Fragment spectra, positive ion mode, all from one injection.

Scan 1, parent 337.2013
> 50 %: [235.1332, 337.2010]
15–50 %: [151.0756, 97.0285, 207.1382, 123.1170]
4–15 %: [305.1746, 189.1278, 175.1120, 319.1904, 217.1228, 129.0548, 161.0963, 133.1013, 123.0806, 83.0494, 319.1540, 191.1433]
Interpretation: Ion formula C19H29O5+; adduct and structure open. RT = 7.6 min.
Assigned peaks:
- 337.2010 C19H29O5+ (precursor)
- 319.1904 C19H27O4+ (loss of H2O)
- 305.1746 C18H25O4+ (loss of CH4O)
- 235.1332 C14H19O3+
- 217.1228 C14H17O2+
- 207.1382 C13H19O2+
- 191.1433 C13H19O+
- 189.1278 C13H17O+
- 175.1120 C12H15O+
- 161.0963 C11H13O+
- 151.0756 C9H11O2+
- 133.1013 C10H13+
- 129.0548 C6H9O3+
- 123.1170 C9H15+
- 123.0806 C8H11O+
- 97.0285 C5H5O2+
- 83.0494 C5H7O+

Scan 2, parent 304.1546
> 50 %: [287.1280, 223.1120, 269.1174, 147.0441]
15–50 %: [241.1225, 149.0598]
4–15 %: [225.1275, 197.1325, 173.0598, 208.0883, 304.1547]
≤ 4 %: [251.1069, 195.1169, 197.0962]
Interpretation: Likely formula C17H18O4 ([M+NH4]+, ion C17H22NO4+). RT = 7.6 min.
Assigned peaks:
- 304.1547 C17H22NO4+ (precursor)
- 287.1280 C17H19O4+ (loss of NH3)
- 269.1174 C17H17O3+ (loss of H2O + NH3)
- 241.1225 C16H17O2+ (loss of CH5NO2)
- 225.1275 C16H17O+ (loss of CH5NO3)
- 223.1120 C16H15O+ (loss of CH7NO3)
- 197.1325 C15H17+
- 173.0598 C11H9O2+
- 149.0598 C9H9O2+
- 147.0441 C9H7O2+

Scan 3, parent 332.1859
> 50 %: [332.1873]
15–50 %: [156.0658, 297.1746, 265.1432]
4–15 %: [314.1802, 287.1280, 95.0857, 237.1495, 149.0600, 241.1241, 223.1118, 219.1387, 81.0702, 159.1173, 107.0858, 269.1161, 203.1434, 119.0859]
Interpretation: Ion formula C19H26NO4+; adduct and structure open. RT = 7.7 min.
Assigned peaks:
- 332.1873 C19H26NO4+ (precursor)
- 287.1280 C17H19O4+ (loss of C2H7N)
- 265.1432 C15H21O4+ (loss of C4H5N)
- 237.1495 C14H21O3+ (loss of C5H5NO)
- 223.1118 C16H15O+
- 219.1387 C14H19O2+
- 203.1434 C14H19O+
- 159.1173 C12H15+
- 156.0658 C7H10NO3+
- 149.0600 C9H9O2+
- 119.0859 C9H11+
- 107.0858 C8H11+
- 95.0857 C7H11+
- 81.0702 C6H9+

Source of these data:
Source given for the study: environmental samples
Mass spectrometer: Q Exactive
Study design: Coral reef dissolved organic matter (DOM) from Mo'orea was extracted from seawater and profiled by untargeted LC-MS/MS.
Setting: coral reef, Mo'orea
Material: seawater DOM (PPL extract)
Method: Q Exactive LC-MS/MS, PPL extract
Title: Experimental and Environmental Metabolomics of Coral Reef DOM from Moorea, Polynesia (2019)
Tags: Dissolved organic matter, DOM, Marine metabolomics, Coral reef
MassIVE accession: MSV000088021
